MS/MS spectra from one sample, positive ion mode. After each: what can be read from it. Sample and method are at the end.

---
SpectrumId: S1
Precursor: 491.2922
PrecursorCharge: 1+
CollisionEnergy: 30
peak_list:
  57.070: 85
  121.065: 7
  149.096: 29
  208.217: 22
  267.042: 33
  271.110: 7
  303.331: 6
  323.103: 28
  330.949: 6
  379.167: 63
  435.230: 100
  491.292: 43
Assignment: Ion C28H44O5P+, likely [M+H]+ of C28H43O5P; structure open. Confidence 0.97. RT 70 s.
Peak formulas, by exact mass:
  57.070: C4H9+
  121.065: C8H9O+
  149.096: C10H13O+
  267.042: C12H12O5P+
  271.110: C13H20O4P+
  379.167: C20H28O5P+
  435.230: C24H36O5P+ (loss of C4H8)
  491.292: precursor

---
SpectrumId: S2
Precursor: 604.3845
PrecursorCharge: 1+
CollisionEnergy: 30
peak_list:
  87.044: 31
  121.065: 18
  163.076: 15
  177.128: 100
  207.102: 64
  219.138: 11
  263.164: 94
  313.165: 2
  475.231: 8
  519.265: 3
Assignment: Composition C34H54NO8+; not identified further. Class: Benzene and substituted derivatives. Confidence 0.98. RT 71 s.
Peak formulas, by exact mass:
  87.044: C4H7O2+
  121.065: C8H9O+
  163.076: C10H11O2+
  177.128: C12H17O+
  207.102: C12H15O3+
  219.138: C14H19O2+
  263.164: C16H23O3+

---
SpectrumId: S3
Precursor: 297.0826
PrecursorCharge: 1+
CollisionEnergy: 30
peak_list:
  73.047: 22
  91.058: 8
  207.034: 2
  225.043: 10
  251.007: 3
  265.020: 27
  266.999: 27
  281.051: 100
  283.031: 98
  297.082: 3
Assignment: Unknown. RT 72 s.

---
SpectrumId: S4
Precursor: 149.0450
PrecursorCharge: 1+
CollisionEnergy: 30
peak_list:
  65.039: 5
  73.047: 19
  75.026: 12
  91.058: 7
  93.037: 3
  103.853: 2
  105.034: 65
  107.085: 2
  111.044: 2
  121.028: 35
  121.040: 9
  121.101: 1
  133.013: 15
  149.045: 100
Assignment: Unassigned. RT 73 s.

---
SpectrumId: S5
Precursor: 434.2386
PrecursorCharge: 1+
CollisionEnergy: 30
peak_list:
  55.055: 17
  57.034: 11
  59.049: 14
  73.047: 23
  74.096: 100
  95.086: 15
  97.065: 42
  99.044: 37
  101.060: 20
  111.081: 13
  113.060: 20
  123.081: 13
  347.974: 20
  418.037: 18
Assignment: Composition C20H36NO9+; not identified further. Confidence 0.92. RT 74 s.
Peak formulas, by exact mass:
  55.055: C4H7+
  57.034: C3H5O+
  59.049: C3H7O+
  74.096: C4H12N+
  95.086: C7H11+
  97.065: C6H9O+
  99.044: C5H7O2+
  101.060: C5H9O2+
  111.081: C7H11O+
  113.060: C6H9O2+
  123.081: C8H11O+

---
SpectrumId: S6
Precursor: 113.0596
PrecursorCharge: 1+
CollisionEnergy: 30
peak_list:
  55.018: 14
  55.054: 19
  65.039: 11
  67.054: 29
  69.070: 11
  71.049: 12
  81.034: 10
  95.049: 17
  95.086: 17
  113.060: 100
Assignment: Ion C6H9O2+, likely [M+H]+ of C6H8O2; structure open. Confidence 1.00. RT 74 s.
Peak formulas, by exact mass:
  55.018: C3H3O+ (loss of C3H6O)
  55.054: C4H7+ (loss of C2H2O2)
  65.039: C5H5+ (loss of CH4O2)
  67.054: C5H7+ (loss of CH2O2)
  69.070: C5H9+ (loss of CO2)
  71.049: C4H7O+ (loss of C2H2O)
  81.034: C5H5O+ (loss of CH4O)
  95.049: C6H7O+ (loss of H2O)
  113.060: precursor

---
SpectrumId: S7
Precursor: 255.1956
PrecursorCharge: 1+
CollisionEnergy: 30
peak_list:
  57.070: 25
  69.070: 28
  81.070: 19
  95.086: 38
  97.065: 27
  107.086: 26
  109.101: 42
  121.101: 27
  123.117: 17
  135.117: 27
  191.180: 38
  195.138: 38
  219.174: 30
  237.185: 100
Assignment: Composition C15H27O3+; not identified further. Confidence 1.00. RT 75 s.
Peak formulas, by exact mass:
  57.070: C4H9+
  69.070: C5H9+
  81.070: C6H9+
  95.086: C7H11+
  97.065: C6H9O+
  107.086: C8H11+
  109.101: C8H13+
  121.101: C9H13+
  123.117: C9H15+
  135.117: C10H15+
  191.180: C14H23+ (loss of CH2O2 + H2O)
  195.138: C12H19O2+ (loss of C3H8O)
  219.174: C15H23O+ (loss of 2 H2O)
  237.185: C15H25O2+ (loss of H2O)

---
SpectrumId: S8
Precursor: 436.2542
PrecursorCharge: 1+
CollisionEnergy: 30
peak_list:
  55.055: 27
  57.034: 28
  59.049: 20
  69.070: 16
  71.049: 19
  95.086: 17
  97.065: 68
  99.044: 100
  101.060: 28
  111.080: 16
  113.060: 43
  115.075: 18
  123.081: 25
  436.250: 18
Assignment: Ion C20H38NO9+, likely [M+NH4]+ of C20H34O9; structure open. Confidence 0.95. RT 77 s.
Peak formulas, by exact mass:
  55.055: C4H7+
  57.034: C3H5O+
  59.049: C3H7O+
  69.070: C5H9+
  71.049: C4H7O+
  95.086: C7H11+
  97.065: C6H9O+
  99.044: C5H7O2+
  101.060: C5H9O2+
  111.080: C7H11O+
  113.060: C6H9O2+
  115.075: C6H11O2+
  123.081: C8H11O+
  436.250: precursor

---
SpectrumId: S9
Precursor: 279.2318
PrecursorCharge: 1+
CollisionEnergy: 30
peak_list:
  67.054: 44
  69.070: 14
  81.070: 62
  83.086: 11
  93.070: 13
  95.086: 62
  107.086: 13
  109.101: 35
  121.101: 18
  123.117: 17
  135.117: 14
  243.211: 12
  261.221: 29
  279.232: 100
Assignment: Composition C18H31O2+; not identified further. Class: Fatty Acyls. Confidence 1.00. RT 77 s.
Peak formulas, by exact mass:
  67.054: C5H7+
  69.070: C5H9+
  81.070: C6H9+
  83.086: C6H11+
  93.070: C7H9+
  95.086: C7H11+
  107.086: C8H11+
  109.101: C8H13+
  121.101: C9H13+
  123.117: C9H15+
  135.117: C10H15+
  243.211: C18H27+ (loss of 2 H2O)
  261.221: C18H29O+ (loss of H2O)
  279.232: precursor

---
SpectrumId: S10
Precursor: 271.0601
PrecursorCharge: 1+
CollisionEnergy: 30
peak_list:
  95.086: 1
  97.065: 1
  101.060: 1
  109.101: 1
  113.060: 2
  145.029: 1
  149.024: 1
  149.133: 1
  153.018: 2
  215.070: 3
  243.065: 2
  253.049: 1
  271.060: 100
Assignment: [M+H]+ of C15H10O5. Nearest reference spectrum Genistein, O=c1c(-c2ccc(O)cc2)coc2cc(O)cc(O)c12; the fit is partial, so an isomer is as likely. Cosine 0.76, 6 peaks. RT 77 s.
Peak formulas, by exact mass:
  145.029: C9H5O2+
  149.024: C8H5O3+
  153.018: C7H5O4+
  215.070: C13H11O3+ (loss of C2O2)
  243.065: C14H11O4+ (loss of CO)
  253.049: C15H9O4+ (loss of H2O)
  271.060: precursor

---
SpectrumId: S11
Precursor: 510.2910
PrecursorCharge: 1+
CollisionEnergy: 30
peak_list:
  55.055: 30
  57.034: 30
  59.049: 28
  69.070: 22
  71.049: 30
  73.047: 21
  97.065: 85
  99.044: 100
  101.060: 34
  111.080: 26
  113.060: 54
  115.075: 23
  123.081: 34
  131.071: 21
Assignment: Level 4: C23H44NO11+. RT 77 s.
Peak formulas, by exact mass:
  55.055: C4H7+
  57.034: C3H5O+
  59.049: C3H7O+
  69.070: C5H9+
  71.049: C4H7O+
  97.065: C6H9O+
  99.044: C5H7O2+
  101.060: C5H9O2+
  111.080: C7H11O+
  113.060: C6H9O2+
  115.075: C6H11O2+
  123.081: C8H11O+
  131.071: C6H11O3+

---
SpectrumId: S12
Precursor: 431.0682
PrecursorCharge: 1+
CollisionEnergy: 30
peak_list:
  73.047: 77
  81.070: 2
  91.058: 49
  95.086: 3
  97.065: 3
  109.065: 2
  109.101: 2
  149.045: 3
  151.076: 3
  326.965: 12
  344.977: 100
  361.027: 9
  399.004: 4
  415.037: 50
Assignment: Unassigned. RT 77 s.

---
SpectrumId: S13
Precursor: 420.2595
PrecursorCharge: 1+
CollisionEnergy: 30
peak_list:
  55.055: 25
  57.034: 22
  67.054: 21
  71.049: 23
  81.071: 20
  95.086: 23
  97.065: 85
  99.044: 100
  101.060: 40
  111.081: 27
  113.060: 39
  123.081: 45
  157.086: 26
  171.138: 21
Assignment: Composition C20H38NO8+; not identified further. Confidence 0.94. RT 77 s.
Peak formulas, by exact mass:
  55.055: C4H7+
  57.034: C3H5O+
  67.054: C5H7+
  71.049: C4H7O+
  81.071: C6H9+
  95.086: C7H11+
  97.065: C6H9O+
  99.044: C5H7O2+
  101.060: C5H9O2+
  111.081: C7H11O+
  113.060: C6H9O2+
  123.081: C8H11O+
  157.086: C8H13O3+
  171.138: C10H19O2+

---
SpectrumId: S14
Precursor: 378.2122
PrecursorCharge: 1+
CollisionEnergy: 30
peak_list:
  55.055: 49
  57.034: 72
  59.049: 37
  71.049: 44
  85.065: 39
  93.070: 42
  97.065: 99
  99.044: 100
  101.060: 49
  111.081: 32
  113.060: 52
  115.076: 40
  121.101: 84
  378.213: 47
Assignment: Composition C17H32NO8+; not identified further. Confidence 0.91. RT 78 s.
Peak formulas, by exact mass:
  55.055: C4H7+
  57.034: C3H5O+
  59.049: C3H7O+
  71.049: C4H7O+
  85.065: C5H9O+
  93.070: C7H9+
  97.065: C6H9O+
  99.044: C5H7O2+
  101.060: C5H9O2+
  111.081: C7H11O+
  113.060: C6H9O2+
  115.076: C6H11O2+
  121.101: C9H13+
  378.213: precursor

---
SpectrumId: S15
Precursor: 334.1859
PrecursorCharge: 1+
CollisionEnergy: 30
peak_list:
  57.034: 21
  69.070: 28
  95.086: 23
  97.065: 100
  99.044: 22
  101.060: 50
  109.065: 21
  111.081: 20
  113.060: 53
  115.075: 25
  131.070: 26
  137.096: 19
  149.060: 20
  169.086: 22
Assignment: Composition C15H28NO7+; not identified further. Confidence 0.98. RT 78 s.
Peak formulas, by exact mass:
  57.034: C3H5O+
  69.070: C5H9+
  95.086: C7H11+
  97.065: C6H9O+
  99.044: C5H7O2+
  101.060: C5H9O2+
  109.065: C7H9O+
  111.081: C7H11O+
  113.060: C6H9O2+
  115.075: C6H11O2+
  131.070: C6H11O3+
  137.096: C9H13O+
  149.060: C9H9O2+
  169.086: C9H13O3+

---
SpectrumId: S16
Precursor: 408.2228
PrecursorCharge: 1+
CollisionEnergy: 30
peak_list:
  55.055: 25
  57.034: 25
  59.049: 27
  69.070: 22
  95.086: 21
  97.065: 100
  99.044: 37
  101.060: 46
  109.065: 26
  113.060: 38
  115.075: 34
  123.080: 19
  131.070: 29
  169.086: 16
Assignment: Ion C18H34NO9+, likely [M+NH4]+ of C18H30O9; structure open. Confidence 0.98. RT 78 s.
Peak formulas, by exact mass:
  55.055: C4H7+
  57.034: C3H5O+
  59.049: C3H7O+
  69.070: C5H9+
  95.086: C7H11+
  97.065: C6H9O+
  99.044: C5H7O2+
  101.060: C5H9O2+
  109.065: C7H9O+
  113.060: C6H9O2+
  115.075: C6H11O2+
  123.080: C8H11O+
  131.070: C6H11O3+
  169.086: C9H13O3+

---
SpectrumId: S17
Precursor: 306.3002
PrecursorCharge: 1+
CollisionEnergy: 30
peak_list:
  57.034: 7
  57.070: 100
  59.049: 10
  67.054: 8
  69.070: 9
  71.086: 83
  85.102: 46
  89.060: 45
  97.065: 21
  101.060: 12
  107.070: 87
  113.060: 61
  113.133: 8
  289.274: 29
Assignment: Ion C17H40NO3+, likely [M+NH4]+ of C17H36O3; structure open. Confidence 0.94. RT 78 s.
Peak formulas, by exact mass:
  57.034: C3H5O+
  57.070: C4H9+
  59.049: C3H7O+
  67.054: C5H7+
  69.070: C5H9+
  71.086: C5H11+
  85.102: C6H13+
  97.065: C6H9O+
  101.060: C5H9O2+
  107.070: C4H11O3+
  113.133: C8H17+
  289.274: C17H37O3+ (loss of NH3)
Ranked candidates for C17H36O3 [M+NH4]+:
  2-(2-tridecoxyethoxy)ethanol, CCCCCCCCCCCCCOCCOCCO (16%)
  other (84%)

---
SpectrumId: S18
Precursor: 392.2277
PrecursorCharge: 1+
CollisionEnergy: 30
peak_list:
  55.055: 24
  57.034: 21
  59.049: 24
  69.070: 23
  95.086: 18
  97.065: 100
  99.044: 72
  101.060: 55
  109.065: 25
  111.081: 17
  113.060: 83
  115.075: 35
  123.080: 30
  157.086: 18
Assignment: Ion C18H34NO8+, likely [M+NH4]+ of C18H30O8; structure open. Confidence 0.96. RT 78 s.
Peak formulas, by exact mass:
  55.055: C4H7+
  57.034: C3H5O+
  59.049: C3H7O+
  69.070: C5H9+
  95.086: C7H11+
  97.065: C6H9O+
  99.044: C5H7O2+
  101.060: C5H9O2+
  109.065: C7H9O+
  111.081: C7H11O+
  113.060: C6H9O2+
  115.075: C6H11O2+
  123.080: C8H11O+
  157.086: C8H13O3+
Ranked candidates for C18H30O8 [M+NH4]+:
  CC(OCC1CO1)C(OCC1CO1)C(OCC1CO1)C(C)OCC1CO1 (7%)
  C(OCC(COCC1CO1)C(COCC1CO1)COCC1CO1)C1CO1 (4%)
  other (89%)

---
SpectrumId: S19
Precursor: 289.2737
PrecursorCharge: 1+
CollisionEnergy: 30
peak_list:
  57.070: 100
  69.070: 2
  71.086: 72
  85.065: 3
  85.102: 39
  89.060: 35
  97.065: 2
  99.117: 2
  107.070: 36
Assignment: Composition C17H37O3+; not identified further. Class: Organooxygen compounds. Confidence 1.00. RT 78 s.
Peak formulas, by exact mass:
  57.070: C4H9+
  71.086: C5H11+
  85.102: C6H13+
  107.070: C4H11O3+

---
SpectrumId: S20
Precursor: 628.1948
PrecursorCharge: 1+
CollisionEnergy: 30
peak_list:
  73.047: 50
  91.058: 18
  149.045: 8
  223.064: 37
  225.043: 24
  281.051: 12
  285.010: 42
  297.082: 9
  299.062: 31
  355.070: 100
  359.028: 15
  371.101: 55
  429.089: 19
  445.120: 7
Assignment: No confident match or formula. RT 78 s.

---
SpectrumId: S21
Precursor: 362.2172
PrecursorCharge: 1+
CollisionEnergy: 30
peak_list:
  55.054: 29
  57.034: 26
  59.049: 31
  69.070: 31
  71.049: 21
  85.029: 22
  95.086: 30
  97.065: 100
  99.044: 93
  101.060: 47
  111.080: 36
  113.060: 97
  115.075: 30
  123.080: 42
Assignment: Composition C17H32NO7+; not identified further. Confidence 0.98. RT 79 s.
Peak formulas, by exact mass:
  55.054: C4H7+
  57.034: C3H5O+
  59.049: C3H7O+
  69.070: C5H9+
  71.049: C4H7O+
  85.029: C4H5O2+
  95.086: C7H11+
  97.065: C6H9O+
  99.044: C5H7O2+
  101.060: C5H9O2+
  111.080: C7H11O+
  113.060: C6H9O2+
  115.075: C6H11O2+
  123.080: C8H11O+

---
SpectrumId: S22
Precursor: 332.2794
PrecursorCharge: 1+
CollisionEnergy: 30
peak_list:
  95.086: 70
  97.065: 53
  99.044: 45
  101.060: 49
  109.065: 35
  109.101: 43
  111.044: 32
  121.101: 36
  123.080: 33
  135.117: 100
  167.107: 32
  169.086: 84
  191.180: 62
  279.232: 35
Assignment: Composition C18H38NO4+; not identified further. Another ion of the same compound would help confirm this. Confidence 0.97. RT 79 s.
Peak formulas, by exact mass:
  95.086: C7H11+
  97.065: C6H9O+
  99.044: C5H7O2+
  101.060: C5H9O2+
  109.065: C7H9O+
  109.101: C8H13+
  111.044: C6H7O2+
  121.101: C9H13+
  123.080: C8H11O+
  135.117: C10H15+
  167.107: C10H15O2+
  169.086: C9H13O3+
  279.232: C18H31O2+ (loss of 2 H2O + NH3)

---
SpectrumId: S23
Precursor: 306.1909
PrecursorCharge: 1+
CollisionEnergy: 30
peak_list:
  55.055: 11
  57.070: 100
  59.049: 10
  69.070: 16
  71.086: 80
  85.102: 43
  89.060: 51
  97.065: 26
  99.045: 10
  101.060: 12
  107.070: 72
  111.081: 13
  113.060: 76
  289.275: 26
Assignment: Composition C14H28NO6+; not identified further. Confidence 0.99. RT 79 s.
Peak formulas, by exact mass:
  55.055: C4H7+
  57.070: C4H9+
  59.049: C3H7O+
  69.070: C5H9+
  71.086: C5H11+
  85.102: C6H13+
  89.060: C4H9O2+
  97.065: C6H9O+
  99.045: C5H7O2+
  101.060: C5H9O2+
  107.070: C4H11O3+
  111.081: C7H11O+
  113.060: C6H9O2+

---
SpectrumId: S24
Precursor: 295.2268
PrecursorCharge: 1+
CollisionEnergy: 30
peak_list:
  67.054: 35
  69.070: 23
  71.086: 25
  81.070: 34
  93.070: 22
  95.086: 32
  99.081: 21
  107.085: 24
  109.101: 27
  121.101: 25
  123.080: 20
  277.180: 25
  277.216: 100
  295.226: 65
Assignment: Composition C18H31O3+; not identified further. Confidence 1.00. RT 80 s.
Peak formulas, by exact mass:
  67.054: C5H7+
  69.070: C5H9+
  71.086: C5H11+
  81.070: C6H9+
  93.070: C7H9+
  95.086: C7H11+
  99.081: C6H11O+
  107.085: C8H11+
  109.101: C8H13+
  121.101: C9H13+
  123.080: C8H11O+
  277.216: C18H29O2+ (loss of H2O)
  295.226: precursor

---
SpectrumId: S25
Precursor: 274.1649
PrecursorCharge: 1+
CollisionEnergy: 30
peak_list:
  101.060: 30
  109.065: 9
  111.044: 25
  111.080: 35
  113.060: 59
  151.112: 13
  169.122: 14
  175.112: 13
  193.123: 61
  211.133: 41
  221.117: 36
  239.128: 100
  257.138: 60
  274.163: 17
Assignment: Composition C13H24NO5+; not identified further. Confidence 1.00. RT 80 s.
Peak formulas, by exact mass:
  101.060: C5H9O2+
  109.065: C7H9O+
  111.044: C6H7O2+
  111.080: C7H11O+
  113.060: C6H9O2+
  151.112: C10H15O+
  169.122: C10H17O2+
  175.112: C12H15O+ (loss of CH9NO4)
  193.123: C12H17O2+ (loss of CH7NO3)
  211.133: C12H19O3+ (loss of CH5NO2)
  221.117: C13H17O3+ (loss of 2 H2O + NH3)
  239.128: C13H19O4+ (loss of H2O + NH3)
  257.138: C13H21O5+ (loss of NH3)
  274.163: precursor

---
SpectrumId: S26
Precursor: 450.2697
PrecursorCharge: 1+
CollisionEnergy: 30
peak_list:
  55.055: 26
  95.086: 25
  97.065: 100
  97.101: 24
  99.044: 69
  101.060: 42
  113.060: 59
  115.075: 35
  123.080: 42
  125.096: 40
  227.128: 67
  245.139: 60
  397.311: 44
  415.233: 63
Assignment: Ion C21H40NO9+, likely [M+NH4]+ of C21H36O9; structure open. Confidence 0.97. RT 81 s.
Peak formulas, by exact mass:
  55.055: C4H7+
  95.086: C7H11+
  97.065: C6H9O+
  97.101: C7H13+
  99.044: C5H7O2+
  101.060: C5H9O2+
  113.060: C6H9O2+
  115.075: C6H11O2+
  123.080: C8H11O+
  125.096: C8H13O+
  227.128: C12H19O4+
  245.139: C12H21O5+
  415.233: C21H35O8+ (loss of H2O + NH3)

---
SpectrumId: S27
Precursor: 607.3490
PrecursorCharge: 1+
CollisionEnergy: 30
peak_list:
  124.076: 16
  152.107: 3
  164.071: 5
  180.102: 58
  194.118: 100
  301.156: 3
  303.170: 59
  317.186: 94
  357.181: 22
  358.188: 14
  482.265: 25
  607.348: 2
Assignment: Ion C34H47N4O6+, likely [M+H]+ of C34H46N4O6; structure open. Class: Tetrapyrroles and derivatives. Confidence 0.95. RT 81 s.
Peak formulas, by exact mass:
  124.076: C7H10NO+
  164.071: C9H10NO2+
  180.102: C10H14NO2+
  194.118: C11H16NO2+
  303.170: C17H23N2O3+
  317.186: C18H25N2O3+
  357.181: C20H25N2O4+
  358.188: C20H26N2O4+•
  482.265: C27H36N3O5+
  607.348: precursor

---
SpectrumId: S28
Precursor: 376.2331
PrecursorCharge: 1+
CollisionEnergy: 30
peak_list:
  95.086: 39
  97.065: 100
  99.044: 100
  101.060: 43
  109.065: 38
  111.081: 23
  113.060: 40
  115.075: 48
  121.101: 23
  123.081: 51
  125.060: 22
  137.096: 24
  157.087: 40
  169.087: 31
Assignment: Ion C18H34NO7+, likely [M+NH4]+ of C18H30O7; structure open. Confidence 0.93. RT 81 s.
Peak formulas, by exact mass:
  95.086: C7H11+
  97.065: C6H9O+
  99.044: C5H7O2+
  101.060: C5H9O2+
  109.065: C7H9O+
  111.081: C7H11O+
  113.060: C6H9O2+
  115.075: C6H11O2+
  121.101: C9H13+
  123.081: C8H11O+
  125.060: C7H9O2+
  137.096: C9H13O+
  157.087: C8H13O3+
  169.087: C9H13O3+

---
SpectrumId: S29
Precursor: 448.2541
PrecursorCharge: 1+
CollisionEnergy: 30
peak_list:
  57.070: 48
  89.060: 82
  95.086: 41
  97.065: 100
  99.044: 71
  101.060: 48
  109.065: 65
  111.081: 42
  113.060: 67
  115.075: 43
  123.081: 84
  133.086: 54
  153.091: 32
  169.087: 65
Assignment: Tentative composition C21H38NO9+. Another ion of the same compound would help confirm this. Confidence 0.73. RT 81 s.
Peak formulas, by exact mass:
  57.070: C4H9+
  89.060: C4H9O2+
  95.086: C7H11+
  97.065: C6H9O+
  99.044: C5H7O2+
  101.060: C5H9O2+
  109.065: C7H9O+
  111.081: C7H11O+
  113.060: C6H9O2+
  115.075: C6H11O2+
  123.081: C8H11O+
  133.086: C6H13O3+
  153.091: C9H13O2+
  169.087: C9H13O3+

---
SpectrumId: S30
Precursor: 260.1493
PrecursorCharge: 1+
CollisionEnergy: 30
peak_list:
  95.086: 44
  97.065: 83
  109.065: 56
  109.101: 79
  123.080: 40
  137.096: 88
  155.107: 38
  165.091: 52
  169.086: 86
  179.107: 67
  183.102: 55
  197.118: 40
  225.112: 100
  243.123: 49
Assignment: Composition C12H22NO5+; not identified further. Confidence 1.00. RT 81 s.
Peak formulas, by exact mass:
  95.086: C7H11+
  97.065: C6H9O+
  109.065: C7H9O+
  109.101: C8H13+
  123.080: C8H11O+
  137.096: C9H13O+
  155.107: C9H15O2+
  165.091: C10H13O2+ (loss of C2H9NO3)
  169.086: C9H13O3+ (loss of C3H9NO2)
  179.107: C11H15O2+ (loss of CH7NO3)
  183.102: C10H15O3+ (loss of C2H7NO2)
  197.118: C11H17O3+ (loss of CH5NO2)
  225.112: C12H17O4+ (loss of H2O + NH3)
  243.123: C12H19O5+ (loss of NH3)

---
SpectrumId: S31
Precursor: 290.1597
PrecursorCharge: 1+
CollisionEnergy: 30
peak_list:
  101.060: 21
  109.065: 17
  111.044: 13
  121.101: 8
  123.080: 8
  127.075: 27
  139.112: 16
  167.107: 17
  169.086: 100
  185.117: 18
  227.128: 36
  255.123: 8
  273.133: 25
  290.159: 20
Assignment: Composition C13H24NO6+; not identified further. Confidence 0.99. RT 82 s.
Peak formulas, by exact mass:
  101.060: C5H9O2+
  109.065: C7H9O+
  111.044: C6H7O2+
  121.101: C9H13+
  123.080: C8H11O+
  127.075: C7H11O2+
  139.112: C9H15O+
  167.107: C10H15O2+
  169.086: C9H13O3+
  185.117: C10H17O3+
  227.128: C12H19O4+ (loss of CH5NO2)
  255.123: C13H19O5+ (loss of H2O + NH3)
  273.133: C13H21O6+ (loss of NH3)
  290.159: precursor

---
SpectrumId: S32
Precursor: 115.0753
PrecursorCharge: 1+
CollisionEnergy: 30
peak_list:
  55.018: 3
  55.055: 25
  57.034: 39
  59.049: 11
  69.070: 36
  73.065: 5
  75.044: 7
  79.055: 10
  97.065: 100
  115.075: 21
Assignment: Composition C6H11O2+; not identified further. Confidence 1.00. RT 82 s.
Peak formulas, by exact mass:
  55.055: C4H7+ (loss of C2H4O2)
  57.034: C3H5O+ (loss of C3H6O)
  59.049: C3H7O+ (loss of C3H4O)
  69.070: C5H9+ (loss of CH2O2)
  73.065: C4H9O+ (loss of C2H2O)
  75.044: C3H7O2+ (loss of C3H4)
  79.055: C6H7+ (loss of 2 H2O)
  97.065: C6H9O+ (loss of H2O)
  115.075: precursor

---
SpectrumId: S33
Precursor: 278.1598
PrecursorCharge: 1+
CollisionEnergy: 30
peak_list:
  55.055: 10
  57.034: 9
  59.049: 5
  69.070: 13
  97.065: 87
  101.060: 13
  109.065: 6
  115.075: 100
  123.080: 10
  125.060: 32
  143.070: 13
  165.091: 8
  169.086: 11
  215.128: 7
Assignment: Composition C12H24NO6+; not identified further. Confidence 0.99. RT 83 s.
Peak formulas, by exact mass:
  55.055: C4H7+
  57.034: C3H5O+
  59.049: C3H7O+
  69.070: C5H9+
  97.065: C6H9O+
  101.060: C5H9O2+
  109.065: C7H9O+
  115.075: C6H11O2+
  123.080: C8H11O+
  125.060: C7H9O2+
  143.070: C7H11O3+
  165.091: C10H13O2+
  169.086: C9H13O3+
  215.128: C11H19O4+ (loss of CH5NO2)

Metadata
Instrument: Thermo Q Exactive HF hybrid Orbitrap
Study design: Mice of the genetically resistant CBA/J strain were switched for two days to a free L-amino acid diet, a casein diet or vivarium chow, without infection. Small intestinal content metabolomics asks how dietary amino acids change the gut metabolome that supports Salmonella Typhimurium colonization.
Sample metadata: run type: pooled QC; material: Feces; chromatography: HILIC; XBridge BEH Amide (100 x 2.1mm,2.5um)
Project: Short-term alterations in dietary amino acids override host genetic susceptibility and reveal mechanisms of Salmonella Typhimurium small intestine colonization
